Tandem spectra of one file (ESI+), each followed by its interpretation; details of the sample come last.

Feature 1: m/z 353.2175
(105.0176,17%) [C3H5O4+] (121.0643,19%) [C8H9O+] (127.0394,19%) [C6H7O3+] (137.1330,19%) [C10H17+] (145.0512,20%)
(155.1438,100%) [C10H19O+ (C6H14O7 lost)] (173.1537,80%) [C10H21O2+ (C6H12O6 lost)] (174.1582,17%) (249.0623,18%) (250.1060,34%)
Assignment: Ion C16H33O8+, likely [M+H]+ of C16H32O8; structure open. Likely class: Fatty Acyls. Confidence 0.93. Retention time: 1.8 min.

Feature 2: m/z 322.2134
(145.0282,28%) [C9H5O2+ (C8H23N3O lost)] (162.0549,62%) [C9H8NO2+ (C8H20N2O lost)] (177.0553,100%) [C10H9O3+ (C7H19N3 lost)] (178.0583,9%) (234.1124,47%) [C13H16NO3+ (C4H12N2 lost)]
(235.1157,10%) (281.0779,40%) (299.0872,7%) (305.1810,20%) (322.2141,73%) [C17H28N3O3+ (precursor)]
Assignment: Ion C17H28N3O3+, likely [M+H]+ of C17H27N3O3; structure open. Confidence 0.95. Retention time: 1.2 min.
Ranked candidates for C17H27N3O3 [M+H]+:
  COc1cc(C=CC(=O)NCCCCNCCCN)ccc1O (0.30)
  COc1cc(C=CC(=O)NCCCNCCCCN)ccc1O (in silico) (0.06)
  not listed (0.64)

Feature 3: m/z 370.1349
(85.0287,49%) [C4H5O2+] (87.0090,23%) (105.0183,85%) [C3H5O4+] (127.0384,82%) [C6H7O3+] (145.0291,22%) [C9H5O2+]
(145.0496,100%) [C6H9O4+] (159.0282,25%) [C6H7O5+] (177.0547,47%) [C10H9O3+ (C3H15NO8 lost)] (231.0511,75%) (249.0605,74%) [C9H13O8+ (C4H11NO3 lost)]
Assignment: Ion C13H24NO11+, likely [M+NH4]+ of C13H20O11; structure open. Confidence 0.94. Retention time: 1.3 min.

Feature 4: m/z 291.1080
(81.0331,18%) [C5H5O+] (85.0286,15%) [C4H5O2+] (99.0443,12%) [C5H7O2+ (C7H12O6 lost)] (109.0294,19%) [C6H5O2+ (C6H14O6 lost)] (127.0392,100%) [C6H7O3+ (C6H12O5 lost)]
(202.0859,7%) (213.0396,8%) [C9H9O6+ (C3H10O2 lost)] (230.1196,13%) (231.0502,25%) [C9H11O7+ (C3H8O lost)] (251.0703,9%)
Assignment: Composition C12H19O8+; not identified further. Confidence 0.95. Retention time: 1.4 min.

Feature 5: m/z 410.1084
(145.0292,3%) (162.0554,100%) [C9H8NO2+] (163.0588,9%) (174.0562,5%) (177.0554,15%) [C10H9O3+]
(199.0364,10%) (228.1037,8%) (233.0269,18%) (246.1129,6%) [C14H16NO3+ (C4H4O7 lost)] (408.1667,9%)
Assignment: Ion C18H20NO10+, likely [M+H]+ of C18H19NO10; structure open. Confidence 0.91. Retention time: 1.7 min.

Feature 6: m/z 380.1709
(85.0285,2%) [C4H5O2+] (145.0489,2%) [C6H9O4+] (174.0918,9%) [C11H12NO+] (200.1071,10%) [C13H14NO+ (C6H12O6 lost)] (202.0882,2%)
(218.1179,39%) [C13H16NO2+ (C6H10O5 lost)] (219.1197,6%) (228.1031,3%) [C14H14NO2+ (C5H12O5 lost)] (336.1454,3%) [C17H22NO6+ (C2H4O lost)] (380.1712,100%) [C19H26NO7+ (precursor)]
Assignment: Ion C19H26NO7+, likely [M+H]+ of C19H25NO7; structure open. Confidence 0.95. Retention time: 1.6 min.

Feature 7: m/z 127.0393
(81.0337,18%) [C5H5O+ (CH2O2 lost)] (84.9582,16%) (90.9531,3%) (102.9733,4%) (109.0293,16%) [C6H5O2+ (H2O lost)]
(113.0058,3%) (127.0394,100%) [C6H7O3+ (precursor)]
Assignment: Composition C6H7O3+; not identified further. Confidence 1.00. Retention time: 1.1 min.

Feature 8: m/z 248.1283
(85.0308,2%) (117.0330,7%) [C8H5O+ (C6H13NO2 lost)] (145.0286,29%) [C9H5O2+ (C5H13NO lost)] (149.0585,5%) (177.0554,70%) [C10H9O3+ (C4H9N lost)]
(178.0579,10%) (188.0708,2%) (212.0686,3%) (230.0798,2%) (248.1289,100%) [C14H18NO3+ (precursor)]
Assignment: Composition C14H18NO3+; not identified further. Likely class: Cinnamic acids and derivatives. Confidence 1.00. Retention time: 1.5 min.

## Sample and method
Source: Citrus sinensis
Acquired on: maXis 4G
Study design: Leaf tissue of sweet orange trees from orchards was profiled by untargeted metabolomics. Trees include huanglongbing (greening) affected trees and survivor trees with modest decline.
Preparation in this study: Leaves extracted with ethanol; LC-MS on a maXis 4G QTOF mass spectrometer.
Method: maXis 4G LC-MS
Material: leaf
Extract: ethanol
Dataset: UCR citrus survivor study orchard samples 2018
